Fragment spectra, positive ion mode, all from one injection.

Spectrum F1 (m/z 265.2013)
205.091:6 135.044:7 128.954:22 117.091:17[C6H13O2+] 97.065:8[C6H9O+] 73.065:7[C4H9O+] 60.965:6 59.050:100[C3H7O+] 57.034:6[C3H5O+]
-> Likely formula C13H28O5 ([M+H]+, ion C13H29O5+). Likely class: Organooxygen compounds. tR 3.2 min.
Chance of each structure for C13H28O5 [M+H]+: 0.09 COCC(C)OCC(C)OCC(C)OCC(C)O | 0.08 2-[2-[2-(2-methoxypropoxy)propoxy]propoxy]propan-1-ol, COC(C)COC(C)COC(C)COC(C)CO | 0.83 not listed

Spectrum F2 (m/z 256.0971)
256.097:37[C15H14NO3+ precursor] 239.149:5 239.090:8 238.086:37[C15H12NO2+ (H2O lost)] 232.930:3 213.111:13 212.107:100[C14H14NO+ (CO2 lost)] 179.107:2 133.086:3 102.062:2 91.892:2 89.060:7 84.960:2
-> Likely formula C15H13NO3 ([M+H]+, ion C15H14NO3+). tR 2.2 min.

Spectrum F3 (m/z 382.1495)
382.148:27[C18H24NO8+ precursor] 364.139:21[C18H22NO7+ (H2O lost)] 339.163:16 338.160:64[C17H24NO6+ (CO2 lost)] 323.302:6 320.150:18[C17H22NO5+ (CH2O3 lost)] 293.122:17 292.154:8[C16H22NO4+ (C2H2O4 lost)] 292.118:100[C15H18NO5+ (C3H6O3 lost)] 274.107:7[C15H16NO4+] 259.804:5 256.097:8[C15H14NO3+] 246.114:8 228.102:7[C14H14NO2+] 222.113:44[C12H16NO3+] 221.265:5 219.066:19[C12H11O4+] 204.102:16[C12H14NO2+] 194.082:11[C10H12NO3+] 178.107:5[C7H16NO4+] 176.107:25[C11H14NO+] 164.886:4 158.139:5 153.885:5 121.145:5 90.977:17 85.116:6
-> Likely formula C18H23NO8 ([M+H]+, ion C18H24NO8+). tR 3.0 min.

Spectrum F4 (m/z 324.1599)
324.160:40[C20H22NO3+ precursor] 307.152:6 306.149:23[C20H20NO2+ (H2O lost)] 281.173:6 280.170:24[C19H22NO+ (CO2 lost)] 245.096:23[C18H13O+ (C2H9NO2 lost)] 235.112:6[C17H15O+ (C3H7NO2 lost)] 234.128:4[C17H16N+ (C3H6O3 lost)] 217.101:8[C17H13+] 207.081:10[C15H11O+] 124.146:3 117.064:3 87.044:3 84.081:14[C5H10N+] 58.066:100[C3H8N+] 53.038:3
-> Likely formula C20H21NO3 ([M+H]+, ion C20H22NO3+). tR 3.0 min.
Chance of each structure for C20H21NO3 [M+H]+: 0.40 CN(C)CCC=C1c2ccccc2COc2ccc(C(=O)O)cc21 | 0.60 not listed

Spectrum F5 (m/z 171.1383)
171.138:30[C10H19O2+ precursor] 154.087:8 153.127:7[C10H17O+ (H2O lost)] 153.091:26 149.940:9 148.977:55 135.117:11[C10H15+ (2 H2O lost)] 131.930:8 130.967:37 126.092:10 126.055:7 125.096:74[C8H13O+ (C2H6O lost)] 111.081:100[C7H11O+ (C3H8O lost)] 111.044:9 109.102:22[C8H13+ (C2H6O2 lost)] 109.065:9[C7H9O+ (C3H10O lost)] 107.951:7 107.086:45[C8H11+ (C2H8O2 lost)] 100.112:11 97.101:8[C7H13+ (C3H6O2 lost)] 97.065:19[C6H9O+ (C4H10O lost)] 95.049:7 93.070:37[C7H9+ (C3H10O2 lost)] 89.940:10 89.071:19 88.953:38 85.065:22[C5H9O+ (C5H10O lost)] 83.086:33[C6H11+ (C4H8O2 lost)] 81.070:11[C6H9+ (C4H10O2 lost)] 79.054:10[C6H7+ (C4H12O2 lost)] 72.045:20 71.049:71[C4H7O+] 69.070:32[C5H9+] 69.034:6[C4H5O+] 67.055:24[C5H7+] 55.055:20[C4H7+]
-> Likely formula C10H18O2 ([M+H]+, ion C10H19O2+). tR 2.5 min.

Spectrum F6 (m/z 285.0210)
285.021:13[C10H10ClN4O2S+ precursor] 157.015:6 156.012:100[C6H6NO2S+] 130.017:3[C4H5ClN3+] 108.045:32[C6H6NO+] 92.050:18[C6H6N+] 68.050:2[C4H6N+]
-> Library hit: Sulfachloropyridazine; C10H9ClN4O2S; [M+H]+; Nc1ccc(S(=O)(=O)Nc2ccc(Cl)nn2)cc1. The spectrum does not separate it from Sulfaclozine (Nc1ccc(S(=O)(=O)Nc2cncc(Cl)n2)cc1). (Benzenoids > Benzene and substituted derivatives). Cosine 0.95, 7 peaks. tR 2.9 min.

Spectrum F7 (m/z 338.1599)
338.160:39[C17H24NO6+ precursor] 322.144:8 320.149:6[C17H22NO5+ (H2O lost)] 293.120:5 292.118:27[C15H18NO5+ (C2H6O lost)] 222.113:4[C12H16NO3+] 156.930:4 135.003:4 114.113:3 111.117:4[C8H15+] 99.044:4[C5H7O2+] 84.081:10[C5H10N+] 83.986:3 58.066:100[C3H8N+] 58.041:3 56.073:3
-> Best ion formula, uncertain: C17H24NO6+. tR 3.0 min.

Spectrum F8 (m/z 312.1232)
312.123:100[C18H18NO4+ precursor] 267.085:15 266.102:4 266.082:100[C16H12NO3+ (C2H6O lost)] 248.900:9 240.102:3 238.087:12[C15H12NO2+ (C3H6O2 lost)] 192.911:4 163.173:3 109.065:4[C7H9O+] 99.044:4 90.977:7 67.941:3 56.014:3
-> Likely formula C18H17NO4 ([M+H]+, ion C18H18NO4+). tR 2.8 min.

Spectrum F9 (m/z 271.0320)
271.032:12[C9H11N4O2S2+ precursor] 157.015:7 156.012:100[C6H6NO2S+ from *S(=O)(=O)c1ccc(N)cc1] 116.028:3[C3H6N3S+] 110.060:2 108.045:31[C6H6NO+] 92.050:18[C6H6N+ from *c1ccc(N)cc1] 68.050:2
-> sulfamethizole, C9H10N4O2S2, [M+H]+, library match (level 2). SMILES Cc1nnc(NS(=O)(=O)c2ccc(N)cc2)s1 No standard was run, so an isomer is possible. Belongs to Benzenoids > Benzene and substituted derivatives. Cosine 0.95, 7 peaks. tR 2.6 min.

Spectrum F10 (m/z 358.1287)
358.130:15[C19H20NO6+ precursor] 315.142:11 314.139:52[C18H20NO4+ (CO2 lost)] 287.110:3 286.108:19[C16H16NO4+ (C3H4O2 lost)] 285.100:12[C16H15NO4+•] 284.092:3 226.970:3 212.103:18 211.100:100[C14H13NO+•] 210.092:5[C14H12NO+] 198.092:3 197.118:2 191.245:3 169.190:3 163.075:7[C10H11O2+] 133.086:4 133.009:2 117.112:2 105.034:3 103.039:10[C4H7O3+] 91.892:3 89.060:6[C4H9O2+] 87.044:4[C4H7O2+]
-> C19H20NO6+ fits the precursor and fragments; [M+H]+ of C19H19NO6. Structure not assigned. tR 2.3 min.

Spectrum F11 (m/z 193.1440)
193.142:2[C9H21O4+ precursor] 170.973:6 153.028:3 151.950:3 141.971:3 135.044:42 133.065:6 130.017:2 117.091:3 109.959:4 107.960:8 89.060:9[C4H9O2+] 87.044:2 60.053:4 59.050:100[C3H7O+] 58.066:13 57.034:6[C3H5O+]
-> Likely formula C9H20O4 ([M+H]+, ion C9H21O4+). Likely class: Organooxygen compounds. tR 2.2 min.
Chance of each structure for C9H20O4 [M+H]+: 0.34 2-[2-(2-hydroxypropoxy)propoxy]propan-1-ol, CC(O)COC(C)COC(C)CO | 0.28 3-[3-(3-hydroxypropoxy)propoxy]propan-1-ol, OCCCOCCCOCCCO | 0.05 1-[2-(2-hydroxypropoxy)propoxy]propan-2-ol, CC(O)COCC(C)OCC(C)O | 0.33 not listed

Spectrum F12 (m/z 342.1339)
342.134:9[C19H20NO5+ precursor] 303.222:3 299.147:21 298.927:2 298.144:100[C18H20NO3+ (CO2 lost)] 271.117:4 270.113:22[C16H16NO3+ (C3H4O2 lost)] 252.102:37[C16H14NO2+ (C3H6O3 lost)] 224.107:9[C15H14NO+] 182.130:2 173.971:2 163.075:17[C10H11O2+] 153.163:2 126.060:2 105.034:13[C7H5O+] 94.985:2 90.977:3 58.066:8[C3H8N+] 53.984:2
-> Best ion formula, uncertain: C19H20NO5+. tR 2.7 min.

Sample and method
Mass spectrometer: Q Exactive
Study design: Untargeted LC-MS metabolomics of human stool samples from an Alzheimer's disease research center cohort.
Run details: run type: pooled QC
Study: U19 Stanford ADRC Samples
